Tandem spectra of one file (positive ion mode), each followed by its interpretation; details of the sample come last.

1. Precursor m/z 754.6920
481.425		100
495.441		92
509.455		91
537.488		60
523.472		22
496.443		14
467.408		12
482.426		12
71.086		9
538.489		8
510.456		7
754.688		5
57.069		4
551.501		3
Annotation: [M+NH4]+ of TG 43:0, C46H88O6 (rule-based lipid annotation).
Fragment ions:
754.688 precursor
537.488 C34H65O4+
523.472 C33H63O4+
509.455 C32H61O4+
495.441 C31H59O4+
481.425 C30H57O4+
467.408 C29H55O4+
71.086 C5H11+

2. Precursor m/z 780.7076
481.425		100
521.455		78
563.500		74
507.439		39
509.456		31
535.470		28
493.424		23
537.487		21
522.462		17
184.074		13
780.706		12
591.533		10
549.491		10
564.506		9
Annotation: [M+NH4]+ of TG 45:1, C48H90O6 (rule-based lipid annotation).
Fragment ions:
780.706 precursor
591.533 C38H71O4+ (loss of C10H23NO2)
563.500 C36H67O4+
537.487 C34H65O4+
535.470 C34H63O4+
521.455 C33H61O4+
509.456 C32H61O4+
507.439 C32H59O4+
493.424 C31H57O4+
481.425 C30H57O4+

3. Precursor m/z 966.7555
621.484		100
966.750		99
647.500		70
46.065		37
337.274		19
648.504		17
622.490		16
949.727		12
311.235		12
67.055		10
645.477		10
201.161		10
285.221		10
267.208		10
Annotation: Formula only (level 4): ion C63H100NO6+; adduct uncertain.
Fragment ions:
966.750 precursor
949.727 C63H97O6+ (loss of NH3)
647.500 C43H67O4+
645.477 C42H63NO4+•
621.484 C41H65O4+
337.274 C21H37O3+
285.221 C20H29O+
67.055 C5H7+
46.065 C2H8N+

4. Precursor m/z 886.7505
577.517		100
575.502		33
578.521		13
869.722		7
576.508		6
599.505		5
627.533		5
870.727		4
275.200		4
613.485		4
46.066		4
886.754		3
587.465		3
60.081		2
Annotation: Ion formula probably C55H100NO7+.
Fragment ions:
886.754 precursor
869.722 C55H97O7+ (loss of NH3)
627.533 C41H71O4+
613.485 C39H65O5+
599.505 C39H67O4+
577.517 C37H69O4+
575.502 C37H67O4+
275.200 C18H27O2+

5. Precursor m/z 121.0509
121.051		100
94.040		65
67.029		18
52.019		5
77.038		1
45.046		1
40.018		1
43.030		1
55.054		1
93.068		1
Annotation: The ion is C5H5N4+.
Fragment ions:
121.051 precursor
94.040 C4H4N3+ (loss of HCN)
67.029 C3H3N2+ (loss of C2H2N2)
52.019 C3H2N+ (loss of C2H3N3)

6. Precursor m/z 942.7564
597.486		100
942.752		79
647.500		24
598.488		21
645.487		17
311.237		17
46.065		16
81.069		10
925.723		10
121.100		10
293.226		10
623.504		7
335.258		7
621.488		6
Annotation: The ion is C61H100NO6+. Likely class: Glycerolipids.
Fragment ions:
942.752 precursor
925.723 C61H97O6+ (loss of NH3)
647.500 C43H67O4+
645.487 C43H65O4+
623.504 C41H67O4+
621.488 C41H65O4+
597.486 C39H65O4+
335.258 C21H35O3+
311.237 C22H31O+
293.226 C22H29+
81.069 C6H9+

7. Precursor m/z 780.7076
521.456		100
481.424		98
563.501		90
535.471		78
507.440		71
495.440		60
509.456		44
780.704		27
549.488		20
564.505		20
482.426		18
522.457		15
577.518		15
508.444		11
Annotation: Level 3: TG 45:1 | C48H90O6 | [M+NH4]+.
Fragment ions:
780.704 precursor
577.518 C37H69O4+
563.501 C36H67O4+
549.488 C35H65O4+
535.471 C34H63O4+
521.456 C33H61O4+
509.456 C32H61O4+
507.440 C32H59O4+
495.440 C31H59O4+
481.424 C30H57O4+

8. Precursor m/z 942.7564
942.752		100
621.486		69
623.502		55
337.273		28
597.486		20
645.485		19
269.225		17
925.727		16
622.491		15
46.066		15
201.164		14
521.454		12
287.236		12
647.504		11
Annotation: The ion is C61H100NO6+. Likely class: Glycerolipids.
Fragment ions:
942.752 precursor
925.727 C61H97O6+ (loss of NH3)
647.504 C43H67O4+
645.485 C43H65O4+
623.502 C41H67O4+
621.486 C41H65O4+
597.486 C39H65O4+
521.454 C33H61O4+
337.273 C21H37O3+
287.236 C20H31O+
269.225 C20H29+
201.164 C15H21+

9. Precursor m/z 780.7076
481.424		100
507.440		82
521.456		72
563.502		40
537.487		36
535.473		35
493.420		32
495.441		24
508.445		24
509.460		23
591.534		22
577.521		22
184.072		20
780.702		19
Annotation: The ion is C48H94NO6+. Likely class: Glycerolipids.
Fragment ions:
780.702 precursor
591.534 C38H71O4+ (loss of C10H23NO2)
563.502 C36H67O4+
537.487 C34H65O4+
535.473 C34H63O4+
521.456 C33H61O4+
507.440 C32H59O4+
495.441 C31H59O4+
481.424 C30H57O4+
184.072 C9H12O4+•

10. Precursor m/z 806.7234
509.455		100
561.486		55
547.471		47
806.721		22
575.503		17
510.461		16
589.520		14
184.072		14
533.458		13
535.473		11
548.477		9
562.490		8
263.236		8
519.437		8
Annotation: triacylglycerol; TG 47:2; C50H92O6; [M+NH4]+.
Fragment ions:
806.721 precursor
589.520 C38H69O4+
575.503 C37H67O4+
561.486 C36H65O4+
547.471 C35H63O4+
535.473 C34H63O4+
533.458 C34H61O4+
509.455 C32H61O4+
263.236 C18H31O+

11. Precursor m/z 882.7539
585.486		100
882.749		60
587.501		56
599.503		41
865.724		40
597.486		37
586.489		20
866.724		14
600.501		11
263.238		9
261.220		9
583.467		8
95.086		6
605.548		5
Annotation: Level 3: TG 53:6 | C56H96O6 | [M+NH4]+.
Fragment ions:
882.749 precursor
865.724 C56H97O6+ (loss of NH3)
605.548 C39H73O4+
599.503 C39H67O4+
597.486 C39H65O4+
587.501 C38H67O4+
585.486 C38H65O4+
261.220 C18H29O+
95.086 C7H11+

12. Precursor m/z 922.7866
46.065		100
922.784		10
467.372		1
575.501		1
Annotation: The ion is C59H104NO6+. Likely class: Glycerolipids.

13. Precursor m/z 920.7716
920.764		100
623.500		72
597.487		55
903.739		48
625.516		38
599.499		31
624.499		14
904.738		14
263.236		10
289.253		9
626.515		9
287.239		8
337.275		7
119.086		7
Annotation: The ion is C59H102NO6+. Likely class: Glycerolipids.
Fragment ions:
920.764 precursor
904.738 C58H98NO6+ (loss of CH4)
903.739 C59H99O6+ (loss of NH3)
626.515 C40H68NO4+
625.516 C41H69O4+
624.499 C40H66NO4+
623.500 C41H67O4+
597.487 C39H65O4+
337.275 C21H37O3+
289.253 C20H33O+
263.236 C18H31O+
119.086 C9H11+

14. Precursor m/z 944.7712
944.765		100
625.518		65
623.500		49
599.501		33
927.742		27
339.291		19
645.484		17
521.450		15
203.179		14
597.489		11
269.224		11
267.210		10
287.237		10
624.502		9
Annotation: The ion is C61H102NO6+. Likely class: Glycerolipids.
Fragment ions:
944.765 precursor
927.742 C61H99O6+ (loss of NH3)
625.518 C41H69O4+
623.500 C41H67O4+
599.501 C39H67O4+
339.291 C24H37N+•
287.237 C20H31O+
267.210 C20H27+
203.179 C15H23+

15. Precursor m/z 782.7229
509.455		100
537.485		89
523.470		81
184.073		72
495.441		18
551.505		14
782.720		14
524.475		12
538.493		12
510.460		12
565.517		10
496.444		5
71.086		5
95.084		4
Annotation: Lipid: TG 45:0 (C48H92O6, [M+NH4]+).
Fragment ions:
782.720 precursor
565.517 C36H69O4+
537.485 C34H65O4+
523.470 C33H63O4+
509.455 C32H61O4+
495.441 C31H59O4+
71.086 C5H11+

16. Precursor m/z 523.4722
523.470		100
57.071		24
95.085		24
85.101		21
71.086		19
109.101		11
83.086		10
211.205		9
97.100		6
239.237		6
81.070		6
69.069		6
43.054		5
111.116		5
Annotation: Ion C33H63O4+, likely [M+H-H2O]+ of C33H64O5; structure open. Likely class: Glycerolipids.
Fragment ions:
523.470 precursor
239.237 C16H31O+
211.205 C14H27O+
111.116 C8H15+
109.101 C8H13+
95.085 C7H11+
85.101 C6H13+
83.086 C6H11+
81.070 C6H9+
71.086 C5H11+
69.069 C5H9+
57.071 C4H9+
43.054 C3H7+

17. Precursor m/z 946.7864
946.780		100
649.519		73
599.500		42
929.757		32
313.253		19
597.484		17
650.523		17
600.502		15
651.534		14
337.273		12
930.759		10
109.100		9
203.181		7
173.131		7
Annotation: Level 3: TG 58:9 | C61H100O6 | [M+NH4]+.
Fragment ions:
946.780 precursor
929.757 C61H101O6+ (loss of NH3)
651.534 C43H71O4+
649.519 C43H69O4+
599.500 C39H67O4+
337.273 C21H37O3+
313.253 C22H33O+
173.131 C13H17+
109.100 C8H13+

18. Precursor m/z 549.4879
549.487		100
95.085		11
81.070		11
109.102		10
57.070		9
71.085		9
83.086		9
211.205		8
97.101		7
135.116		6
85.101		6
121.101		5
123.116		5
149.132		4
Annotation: The ion is C35H65O4+. Likely class: Glycerolipids.
Fragment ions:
549.487 precursor
211.205 C14H27O+
149.132 C11H17+
135.116 C10H15+
123.116 C9H15+
121.101 C9H13+
109.102 C8H13+
97.101 C7H13+
95.085 C7H11+
85.101 C6H13+
83.086 C6H11+
81.070 C6H9+
71.085 C5H11+
57.070 C4H9+

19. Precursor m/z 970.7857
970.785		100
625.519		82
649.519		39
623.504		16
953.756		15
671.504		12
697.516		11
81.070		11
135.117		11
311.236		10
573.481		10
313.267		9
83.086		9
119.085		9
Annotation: Level 3: TG 60:11 | C63H100O6 | [M+NH4]+.
Fragment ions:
970.785 precursor
953.756 C63H101O6+ (loss of NH3)
697.516 C47H69O4+
671.504 C45H67O4+
649.519 C43H69O4+
625.519 C41H69O4+
623.504 C41H67O4+
311.236 C22H31O+
135.117 C10H15+
119.085 C9H11+
83.086 C6H11+
81.070 C6H9+

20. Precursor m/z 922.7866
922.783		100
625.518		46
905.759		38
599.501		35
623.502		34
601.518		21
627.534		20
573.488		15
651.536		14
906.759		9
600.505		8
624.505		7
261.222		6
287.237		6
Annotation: The ion is C59H104NO6+. Likely class: Glycerolipids.
Fragment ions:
922.783 precursor
905.759 C59H101O6+ (loss of NH3)
651.536 C43H71O4+
627.534 C41H71O4+
625.518 C41H69O4+
623.502 C41H67O4+
601.518 C39H69O4+
599.501 C39H67O4+
573.488 C37H65O4+
287.237 C20H31O+
261.222 C18H29O+

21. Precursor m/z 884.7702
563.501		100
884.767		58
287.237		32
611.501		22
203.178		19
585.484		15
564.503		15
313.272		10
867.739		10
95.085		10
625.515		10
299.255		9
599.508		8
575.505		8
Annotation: Lipid: TG 53:5 (C56H98O6, [M+NH4]+).
Fragment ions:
884.767 precursor
611.501 C40H67O4+
575.505 C37H67O4+
563.501 C36H67O4+
287.237 C20H31O+
95.085 C7H11+

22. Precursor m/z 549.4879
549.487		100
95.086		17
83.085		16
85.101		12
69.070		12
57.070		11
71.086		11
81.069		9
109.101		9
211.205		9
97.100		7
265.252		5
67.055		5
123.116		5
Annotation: The ion is C35H65O4+. Likely class: Glycerolipids.
Fragment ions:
549.487 precursor
265.252 C18H33O+
211.205 C14H27O+
123.116 C9H15+
109.101 C8H13+
97.100 C7H13+
95.086 C7H11+
85.101 C6H13+
83.085 C6H11+
81.069 C6H9+
71.086 C5H11+
69.070 C5H9+
67.055 C5H7+
57.070 C4H9+

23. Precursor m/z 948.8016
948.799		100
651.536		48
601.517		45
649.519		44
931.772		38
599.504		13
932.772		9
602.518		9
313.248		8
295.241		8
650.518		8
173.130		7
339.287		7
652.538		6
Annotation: [M+NH4]+ of TG 58:8, C61H102O6 (rule-based lipid annotation).
Fragment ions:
948.799 precursor
932.772 C60H102NO6+ (loss of CH4)
931.772 C61H103O6+ (loss of NH3)
651.536 C43H71O4+
649.519 C43H69O4+
601.517 C39H69O4+
599.504 C39H67O4+
295.241 C22H31+

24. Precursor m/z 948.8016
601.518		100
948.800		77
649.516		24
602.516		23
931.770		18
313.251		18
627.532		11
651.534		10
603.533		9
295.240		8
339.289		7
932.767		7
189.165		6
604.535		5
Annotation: The ion is C61H106NO6+. Likely class: Glycerolipids.
Fragment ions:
948.800 precursor
932.767 C60H102NO6+ (loss of CH4)
931.770 C61H103O6+ (loss of NH3)
651.534 C43H71O4+
649.516 C43H69O4+
627.532 C41H71O4+
603.533 C39H71O4+
602.516 C38H68NO4+
601.518 C39H69O4+
339.289 C21H39O3+

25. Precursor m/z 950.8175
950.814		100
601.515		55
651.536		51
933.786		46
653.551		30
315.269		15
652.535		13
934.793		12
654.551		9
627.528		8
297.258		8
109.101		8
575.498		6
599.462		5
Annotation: Lipid: TG 58:7 (C61H104O6, [M+NH4]+). Sum composition; the individual chains are not resolved.
Fragment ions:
950.814 precursor
933.786 C61H105O6+ (loss of NH3)
653.551 C43H73O4+
651.536 C43H71O4+
315.269 C22H35O+
297.258 C22H33+
109.101 C8H13+

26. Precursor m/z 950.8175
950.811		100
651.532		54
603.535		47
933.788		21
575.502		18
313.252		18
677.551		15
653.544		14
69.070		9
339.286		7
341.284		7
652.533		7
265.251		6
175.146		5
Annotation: Level 3: TG 58:7 | C61H104O6 | [M+NH4]+.
Fragment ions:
950.811 precursor
933.788 C61H105O6+ (loss of NH3)
677.551 C45H73O4+
651.532 C43H71O4+
603.535 C39H71O4+
575.502 C37H67O4+
341.284 C24H37O+
313.252 C22H33O+
265.251 C18H33O+
69.070 C5H9+

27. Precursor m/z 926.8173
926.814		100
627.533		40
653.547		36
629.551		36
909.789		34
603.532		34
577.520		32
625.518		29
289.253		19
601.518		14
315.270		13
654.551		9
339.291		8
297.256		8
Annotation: The ion is C59H108NO6+. Likely class: Glycerolipids.
Fragment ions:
926.814 precursor
909.789 C59H105O6+ (loss of NH3)
653.547 C43H73O4+
629.551 C41H73O4+
627.533 C41H71O4+
625.518 C41H69O4+
603.532 C39H71O4+
601.518 C39H69O4+
577.520 C37H69O4+
339.291 C24H37N+•
289.253 C20H33O+

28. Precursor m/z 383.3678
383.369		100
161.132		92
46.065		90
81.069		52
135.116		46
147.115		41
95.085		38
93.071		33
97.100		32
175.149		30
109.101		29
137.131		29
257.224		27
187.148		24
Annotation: The ion is C28H47+. Likely class: Steroids and steroid derivatives.
Possible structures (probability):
Campesterol, CC(C)C(C)CCC(C)C1CCC2C3CC=C4CC(O)CCC4(C)C3CCC12C as [M+H-H2O]+ (26%)
6alpha-hydroxycampestanol, CC(C)C(C)CCC(C)C1CCC2C3CC(O)C4CC(O)CCC4(C)C3CCC12C as [M+H-2H2O]+ (4%)
not listed (70%)
Fragment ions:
383.369 precursor
187.148 C14H19+ (loss of C14H28)
175.149 C13H19+
161.132 C12H17+
135.116 C10H15+
109.101 C8H13+
97.100 C7H13+
95.085 C7H11+
81.069 C6H9+

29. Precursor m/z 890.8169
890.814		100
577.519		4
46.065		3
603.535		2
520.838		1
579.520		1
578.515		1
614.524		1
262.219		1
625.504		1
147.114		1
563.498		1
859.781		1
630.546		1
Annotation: The ion is C56H108NO6+. Likely class: Glycerolipids.
Fragment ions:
890.814 precursor
603.535 C39H71O4+
578.515 C36H68NO4+
577.519 C37H69O4+

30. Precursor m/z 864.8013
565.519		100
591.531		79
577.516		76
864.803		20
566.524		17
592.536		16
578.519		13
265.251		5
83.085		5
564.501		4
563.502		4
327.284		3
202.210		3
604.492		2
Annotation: Lipid: TG 51:1 (C54H102O6, [M+NH4]+).
Fragment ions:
864.803 precursor
577.516 C37H69O4+
565.519 C36H69O4+
83.085 C6H11+

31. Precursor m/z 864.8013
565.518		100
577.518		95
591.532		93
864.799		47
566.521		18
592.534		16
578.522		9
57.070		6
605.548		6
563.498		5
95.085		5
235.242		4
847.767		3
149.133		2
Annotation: [M+NH4]+ of TG 51:1, C54H102O6 (rule-based lipid annotation).
Fragment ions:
864.799 precursor
605.548 C39H73O4+
591.532 C38H71O4+
577.518 C37H69O4+
565.518 C36H69O4+
95.085 C7H11+
57.070 C4H9+

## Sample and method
Sample origin: Homo sapiens
Mass spectrometer: 6545 Q-TOF LC/MS
Study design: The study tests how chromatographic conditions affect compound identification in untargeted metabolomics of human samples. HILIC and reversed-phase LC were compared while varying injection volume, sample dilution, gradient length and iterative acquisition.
Run details: dose: 10 uL injection
Title: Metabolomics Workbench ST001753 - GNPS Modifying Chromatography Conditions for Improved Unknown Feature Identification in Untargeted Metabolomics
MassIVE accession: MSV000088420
